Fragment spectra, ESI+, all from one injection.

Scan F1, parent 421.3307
{123.0441, 1000} "C7H7O2+"
{155.0107, 200}
{389.3054, 198} "C25H41O3+ (loss of CH4O)"
{95.0857, 67} "C7H11+"
{98.9843, 61}
{241.1451, 44}
{180.9118, 43}
{57.0703, 43} "C4H9+"
{73.0355, 41}
{180.9398, 41}
{110.9189, 39}
Interpretation: Ion C26H45O4+, likely [M+H]+ of C26H44O4; structure open. Retention time: 503 s.

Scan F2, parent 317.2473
{317.2473, 1000} "precursor"
{81.0702, 270} "C6H9+"
{161.1326, 235} "C12H17+"
{105.0701, 218} "C8H9+"
{121.1011, 204} "C9H13+"
{147.1170, 197} "C11H15+"
{175.1480, 195} "C13H19+"
{95.0856, 191} "C7H11+"
{133.1014, 187} "C10H13+"
{285.2219, 109} "C20H29O+ (loss of CH4O)"
{93.0701, 106} "C7H9+"
{163.1122, 98} "C11H15O+"
{189.1642, 95} "C14H21+"
{257.1897, 93} "C18H25O+ (loss of C3H8O)"
{109.1013, 93} "C8H13+"
{135.1168, 90} "C10H15+"
{107.0860, 86} "C8H11+"
{145.1010, 85} "C11H13+"
Interpretation: Ion formula C21H33O2+; adduct and structure open. Retention time: 504 s.

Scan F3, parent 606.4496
{184.0735, 1000} "C5H15NO4P+"
{104.1070, 984} "C5H14NO+"
{86.0965, 209} "C5H12N+"
{60.0812, 95} "C3H10N+"
{125.0004, 37}
{588.4415, 34}
{606.4516, 32} "precursor"
Interpretation: [M+H]+ of LPC 24:1, C32H64NO7P (rule-based lipid annotation). Retention time: 505 s.

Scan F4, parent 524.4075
{184.0734, 1000} "C5H15NO4P+"
{104.1070, 795} "C5H14NO+"
{62.0605, 443} "C2H8NO+"
{75.0443, 251} "C3H7O2+"
{86.0967, 144} "C5H12N+"
{57.0704, 137} "C4H9+"
{71.0858, 107} "C5H11+"
{98.9843, 86} "H4O4P+"
{85.1013, 78} "C6H13+"
{481.3631, 42}
{125.0001, 41} "C2H6O4P+"
{57.0340, 30}
Interpretation: Ion C27H59NO6P+, likely [M+H]+ of C27H58NO6P; structure open. Likely class: Glycerophospholipids. Retention time: 506 s.

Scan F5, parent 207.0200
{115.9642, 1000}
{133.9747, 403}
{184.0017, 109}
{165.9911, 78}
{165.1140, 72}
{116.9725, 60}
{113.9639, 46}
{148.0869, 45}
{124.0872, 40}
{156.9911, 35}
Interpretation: Unassigned. Retention time: 509 s.

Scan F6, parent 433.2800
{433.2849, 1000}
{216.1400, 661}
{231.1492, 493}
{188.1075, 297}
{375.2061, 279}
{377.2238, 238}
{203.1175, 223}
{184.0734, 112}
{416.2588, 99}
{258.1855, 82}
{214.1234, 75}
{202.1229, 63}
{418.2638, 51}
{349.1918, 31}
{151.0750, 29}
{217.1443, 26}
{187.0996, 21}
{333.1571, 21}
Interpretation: No annotation. Retention time: 517 s.

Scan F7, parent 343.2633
{343.2635, 1000} "precursor"
{133.1013, 248} "C10H13+"
{121.1013, 247} "C9H13+"
{311.2370, 246} "C22H31O+ (loss of CH4O)"
{131.0856, 243} "C10H11+"
{81.0701, 237} "C6H9+"
{119.0857, 231} "C9H11+"
{107.0856, 220} "C8H11+"
{93.0699, 211} "C7H9+"
{161.1325, 210} "C12H17+"
{147.1170, 206} "C11H15+"
{159.1169, 202} "C12H15+"
{95.0856, 201} "C7H11+"
{145.1013, 190} "C11H13+"
{269.2259, 186} "C20H29+ (loss of C3H6O2)"
{173.1327, 184} "C13H17+"
{105.0699, 167} "C8H9+"
{67.0546, 166} "C5H7+"
Interpretation: Ion formula C23H35O2+; adduct and structure open. Likely class: Fatty Acyls. Retention time: 518 s.

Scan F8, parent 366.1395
{186.0762, 1000} "C8H12NO4+"
{144.0656, 969} "C6H10NO3+"
{138.0550, 934} "C7H8NO2+"
{126.0551, 764} "C6H8NO2+"
{204.0870, 567} "C8H14NO5+"
{168.0657, 304} "C8H10NO3+"
{60.0449, 271} "C2H6NO+"
{366.1398, 171} "precursor"
{96.0444, 145} "C5H6NO+"
{98.0601, 139} "C5H8NO+"
{84.0445, 121} "C4H6NO+"
{127.0388, 116} "C6H7O3+"
{97.0283, 115} "C5H5O2+"
{91.0391, 114} "C3H7O3+"
{85.0285, 96} "C4H5O2+"
{61.0288, 85} "C2H5O2+"
{187.0797, 62}
{108.0446, 59} "C6H6NO+"
Interpretation: Ion formula C14H24NO10+; adduct and structure open. Likely class: Organooxygen compounds. Retention time: 519 s.

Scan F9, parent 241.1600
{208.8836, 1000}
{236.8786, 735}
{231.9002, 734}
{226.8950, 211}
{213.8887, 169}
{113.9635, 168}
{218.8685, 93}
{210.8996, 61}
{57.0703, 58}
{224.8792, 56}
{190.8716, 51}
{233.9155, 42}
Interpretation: No confident match or formula. Retention time: 534 s.

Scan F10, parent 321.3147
{321.3151, 1000} "precursor"
{69.0702, 680} "C5H9+"
{97.1013, 616} "C7H13+"
{81.0701, 612} "C6H9+"
{95.0856, 595} "C7H11+"
{83.0858, 592} "C6H11+"
{109.1014, 425} "C8H13+"
{67.0546, 284} "C5H7+"
{303.3046, 274} "C22H39+ (loss of H2O)"
{111.1170, 252} "C8H15+"
{57.0704, 246} "C4H9+"
{55.0548, 238} "C4H7+"
{123.1171, 237} "C9H15+"
{71.0858, 229} "C5H11+"
{121.1013, 222} "C9H13+"
{135.1166, 213} "C10H15+"
{184.0733, 144}
{149.1325, 122} "C11H17+"
Interpretation: Ion formula C22H41O+; adduct and structure open. Likely class: Fatty Acyls. Retention time: 543 s.

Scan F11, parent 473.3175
{361.1936, 1000} "C21H30O3P+"
{305.1306, 383} "C17H22O3P+"
{417.2570, 345} "C25H38O3P+ (loss of C4H8)"
{249.0688, 223}
{362.1970, 71}
{192.9301, 42}
{57.0706, 41} "C4H9+"
{277.1245, 39}
{137.0670, 38}
{69.8867, 36}
Interpretation: Ion C29H46O3P+, likely [M+H]+ of C29H45O3P; structure open. Likely class: Benzene and substituted derivatives. Retention time: 545 s.
Chance of each structure for C29H45O3P [M+H]+: CC(C)(C)c1ccc(OP(C)(=O)Oc2ccc(C(C)(C)C)cc2C(C)(C)C)c(C(C)(C)C)c1 (25%) | bis(2,4-ditert-butylphenyl) methyl phosphite, COP(Oc1ccc(C(C)(C)C)cc1C(C)(C)C)Oc1ccc(C(C)(C)C)cc1C(C)(C)C (14%) | Cc1cc(C(C)(C)C)c(OP(O)Oc2ccc(C(C)(C)C)cc2C(C)(C)C)c(C(C)(C)C)c1 (11%) | none of these (50%)

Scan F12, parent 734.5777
{282.2791, 1000} "C18H36NO+"
{60.0449, 962} "C2H6NO+"
{554.5149, 819} "C34H68NO4+"
{264.2687, 497} "C18H34N+"
{300.2897, 246} "C18H38NO2+"
{536.5049, 184} "C34H66NO3+"
{265.2509, 151}
{572.5232, 130}
{252.2691, 106} "C17H34N+"
{555.5174, 105}
{283.2828, 91}
{86.0603, 91} "C4H8NO+"
{270.2799, 79} "C17H36NO+"
{83.0856, 79} "C6H11+"
{121.1016, 73} "C9H13+"
{272.2594, 66} "C16H34NO2+"
{318.3019, 57}
{69.0702, 55} "C5H9+"
Interpretation: Ion C40H80NO10+, likely [M+H]+ of C40H79NO10; structure open. Retention time: 555 s.

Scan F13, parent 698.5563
{264.2687, 1000} "C18H34N+"
{252.2682, 186} "C17H34N+"
{265.2725, 108}
{518.4942, 50} "C34H64NO2+"
{82.0654, 39}
{95.0857, 38}
{81.0701, 35}
{69.0703, 32}
Interpretation: [M+H]+ of HexCer 18:1;O2/16:1, C40H75NO8 (rule-based lipid annotation). Double-bond positions are not determined. Retention time: 571 s.

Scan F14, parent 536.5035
{264.2684, 1000} "C18H34N+"
{252.2694, 239} "C17H34N+"
{282.2796, 108} "C18H36NO+"
{265.2715, 41}
Interpretation: ceramide; Cer 18:1;O2/16:1; C34H65NO3; [M+H]+. Double-bond positions are not determined. Retention time: 572 s.

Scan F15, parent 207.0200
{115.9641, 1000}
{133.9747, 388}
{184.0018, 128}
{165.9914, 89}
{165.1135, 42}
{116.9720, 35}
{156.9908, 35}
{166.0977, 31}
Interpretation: Not annotated. Retention time: 576 s.

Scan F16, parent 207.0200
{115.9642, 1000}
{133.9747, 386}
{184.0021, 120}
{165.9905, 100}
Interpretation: No annotation. Retention time: 607 s.

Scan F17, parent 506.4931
{250.2529, 1000} "C17H32N+"
{264.2697, 114} "C18H34N+"
{268.2636, 101} "C17H34NO+"
{82.0654, 42} "C5H8N+"
{238.2530, 38}
{475.3555, 34}
{318.2226, 31}
{251.2571, 31}
Interpretation: Ion C33H64NO2+, likely [M+H-H2O]+ of C33H65NO3; structure open. Likely class: Sphingolipids. Retention time: 610 s.

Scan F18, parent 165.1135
{165.1136, 1000} "precursor"
{83.0605, 772} "C4H7N2+ (loss of C4H6N2)"
{148.0869, 688} "C8H10N3+ (loss of NH3)"
{124.0870, 421} "C6H10N3+ (loss of C2H3N)"
{125.0822, 169} "C5H9N4+ (loss of C3H4)"
{123.9645, 109}
{107.0604, 93} "C6H7N2+ (loss of C2H6N2)"
{147.0918, 76}
{123.0917, 75} "C7H11N2+ (loss of CH2N2)"
{125.0711, 49}
{66.0342, 48} "C4H4N+ (loss of C4H9N3)"
{115.9641, 43}
{149.0822, 39} "C7H9N4+ (loss of CH4)"
{59.0608, 39} "C2H7N2+"
{141.9751, 26}
{113.9638, 23}
Interpretation: Ion formula C8H13N4+; adduct and structure open. Retention time: 707 s.

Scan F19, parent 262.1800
{262.1804, 1000} "precursor"
{58.0656, 297} "C3H8N+"
{57.0704, 88} "C4H9+"
{178.1591, 77} "C12H20N+ (loss of C4H4O2)"
{189.0914, 72} "C12H13O2+ (loss of C4H11N)"
{124.0867, 46}
{138.1023, 42}
{181.0039, 38}
{245.1543, 37} "C16H21O2+ (loss of NH3)"
{144.9822, 35}
{121.9663, 29}
{161.0962, 24} "C11H13O+"
{162.9929, 21}
{149.0600, 12} "C9H9O2+"
{165.0916, 12}
{206.1171, 11}
{204.0198, 10}
Interpretation: Ion formula C16H24NO2+; adduct and structure open. Retention time: 708 s.

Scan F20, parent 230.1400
{230.1413, 1000} "precursor"
{148.0871, 225} "C8H10N3+ (loss of C4H6N2)"
{189.1141, 110} "C10H13N4+ (loss of C2H3N)"
{58.0657, 84} "C3H8N+"
{149.0717, 48}
{149.0824, 24} "C7H9N4+ (loss of C5H7N)"
{172.0874, 20} "C10H10N3+ (loss of C2H6N2)"
{213.1139, 18} "C12H13N4+ (loss of NH3)"
{211.1275, 17}
{107.0604, 17} "C6H7N2+"
{207.9970, 14}
{212.2372, 14}
{147.0924, 13} "C9H11N2+ (loss of C3H5N3)"
Interpretation: Ion formula C12H16N5+; adduct and structure open. Likely class: Diazines. Retention time: 709 s.

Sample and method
Species: Mus musculus
MS platform: Q Exactive
Preparation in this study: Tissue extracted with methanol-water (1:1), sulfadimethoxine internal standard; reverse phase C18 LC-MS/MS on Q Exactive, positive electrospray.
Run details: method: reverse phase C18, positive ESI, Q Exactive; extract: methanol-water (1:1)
Project: ABX 3D Mouse Plates 1-16
